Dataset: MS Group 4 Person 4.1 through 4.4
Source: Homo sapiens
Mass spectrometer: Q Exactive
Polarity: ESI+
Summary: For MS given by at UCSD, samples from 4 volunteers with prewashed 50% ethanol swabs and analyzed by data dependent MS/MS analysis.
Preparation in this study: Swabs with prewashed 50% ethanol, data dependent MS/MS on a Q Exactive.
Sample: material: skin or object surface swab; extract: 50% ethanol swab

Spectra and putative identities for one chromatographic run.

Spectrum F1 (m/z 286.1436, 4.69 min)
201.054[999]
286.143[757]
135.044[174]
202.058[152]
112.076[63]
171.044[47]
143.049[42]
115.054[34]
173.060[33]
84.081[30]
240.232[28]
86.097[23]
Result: [M+H]+, C17H19NO3, O=C(C=CC=Cc1ccc2c(c1)OCO2)N1CCCCC1, Piperine [level 2]. Compound class: Alkaloids and derivatives.
Fragment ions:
- m/z 286.143 precursor
- m/z 201.054 C12H9O3+ (piece *C(=O)C=CC=Cc1ccc2c(c1)OCO2)
- m/z 173.060 C11H9O2+ (piece *C=CC=Cc1ccc2c(c1)OCO2)
- m/z 171.044 C11H7O2+
- m/z 143.049 C10H7O+
- m/z 135.044 C8H7O2+
- m/z 115.054 C9H7+
- m/z 112.076 C6H10NO+ (piece *C(=O)N1CCCCC1)
- m/z 86.097 C5H12N+ (piece *N1CCCCC1)
- m/z 84.081 C5H10N+ tetrahydropyridinium (piperidine type)

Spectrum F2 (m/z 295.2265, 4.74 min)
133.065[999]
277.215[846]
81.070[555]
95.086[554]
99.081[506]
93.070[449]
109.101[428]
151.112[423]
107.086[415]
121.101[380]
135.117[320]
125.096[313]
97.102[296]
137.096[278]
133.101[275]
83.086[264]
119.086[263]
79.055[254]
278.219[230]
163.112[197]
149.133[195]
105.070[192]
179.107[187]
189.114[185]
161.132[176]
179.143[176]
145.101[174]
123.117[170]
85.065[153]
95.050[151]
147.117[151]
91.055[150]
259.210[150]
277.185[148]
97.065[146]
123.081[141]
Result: Ion C18H31O3+, likely [M+H]+ of C18H30O3; structure open. Estimated probability 0.92.
Fragment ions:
- m/z 277.215 C18H29O2+
- m/z 179.143 C12H19O+
- m/z 179.107 C11H15O2+
- m/z 163.112 C11H15O+
- m/z 161.132 C12H17+
- m/z 151.112 C10H15O+
- m/z 149.133 C11H17+
- m/z 147.117 C11H15+
- m/z 145.101 C11H13+
- m/z 137.096 C9H13O+
- m/z 135.117 C10H15+
- m/z 133.065 C9H9O+
- m/z 125.096 C8H13O+
- m/z 123.117 C9H15+
- m/z 123.081 C8H11O+
- m/z 121.101 C9H13+
- m/z 119.086 C9H11+
- m/z 109.101 C8H13+
- m/z 107.086 C8H11+
- m/z 105.070 C8H9+
- m/z 99.081 C6H11O+
- m/z 97.102 C7H13+
- m/z 97.065 C6H9O+
- m/z 95.086 C7H11+
- m/z 95.050 C6H7O+
- m/z 93.070 C7H9+
- m/z 91.055 C7H7+
- m/z 85.065 C5H9O+
- m/z 83.086 C6H11+
- m/z 81.070 C6H9+
- m/z 79.055 C6H7+

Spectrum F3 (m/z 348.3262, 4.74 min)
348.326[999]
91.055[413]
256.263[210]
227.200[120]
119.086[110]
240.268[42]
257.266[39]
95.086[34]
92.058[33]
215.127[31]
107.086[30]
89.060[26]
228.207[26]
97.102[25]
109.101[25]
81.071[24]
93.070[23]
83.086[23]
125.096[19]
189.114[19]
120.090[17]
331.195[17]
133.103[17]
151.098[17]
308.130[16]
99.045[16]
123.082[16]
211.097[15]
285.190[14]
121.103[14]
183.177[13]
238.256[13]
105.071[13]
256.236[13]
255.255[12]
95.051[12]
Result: Ion formula C23H42NO+; adduct and structure open. Estimated probability 0.94.
Fragment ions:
- m/z 348.326 precursor
- m/z 256.263 C16H34NO+
- m/z 240.268 C16H34N+
- m/z 125.096 C8H13O+
- m/z 119.086 C9H11+
- m/z 109.101 C8H13+
- m/z 107.086 C8H11+
- m/z 97.102 C7H13+
- m/z 95.086 C7H11+
- m/z 93.070 C7H9+
- m/z 91.055 C7H7+
- m/z 83.086 C6H11+
- m/z 81.071 C6H9+

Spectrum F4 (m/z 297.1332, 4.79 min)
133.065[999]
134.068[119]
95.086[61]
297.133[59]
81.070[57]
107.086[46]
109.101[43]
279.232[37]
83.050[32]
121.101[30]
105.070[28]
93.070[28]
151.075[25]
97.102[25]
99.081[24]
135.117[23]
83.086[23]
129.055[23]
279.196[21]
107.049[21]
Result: Ion C15H21O6+, likely [M+H]+ of C15H20O6; structure open. Estimated probability 0.75.
Fragment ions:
- m/z 297.133 precursor
- m/z 133.065 C9H9O+
- m/z 109.101 C8H13+
- m/z 107.086 C8H11+
- m/z 95.086 C7H11+
- m/z 81.070 C6H9+

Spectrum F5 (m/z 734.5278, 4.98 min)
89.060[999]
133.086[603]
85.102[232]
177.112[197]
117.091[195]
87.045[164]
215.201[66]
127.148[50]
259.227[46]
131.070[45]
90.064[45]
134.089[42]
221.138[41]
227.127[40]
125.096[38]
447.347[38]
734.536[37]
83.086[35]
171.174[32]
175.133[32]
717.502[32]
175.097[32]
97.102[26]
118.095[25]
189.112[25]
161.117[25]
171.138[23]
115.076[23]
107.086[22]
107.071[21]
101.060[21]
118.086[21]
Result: Ion C35H76NO14+, likely [M+NH4]+ of C35H72O14; structure open. Likely class: Organooxygen compounds. Estimated probability 0.91.
Possible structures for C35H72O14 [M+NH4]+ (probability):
- CCCCCCCCCOCCOCCOCCOCCOCCOCCOCCOCCOCCOCCOCCOCCOCCO 0.48
- something else 0.52
Fragment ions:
- m/z 259.227 C15H31O3+
- m/z 227.127 C12H19O4+
- m/z 221.138 C10H21O5+
- m/z 215.201 C13H27O2+
- m/z 131.070 C6H11O3+
- m/z 127.148 C9H19+
- m/z 117.091 C6H13O2+
- m/z 89.060 C4H9O2+
- m/z 87.045 C4H7O2+
- m/z 85.102 C6H13+
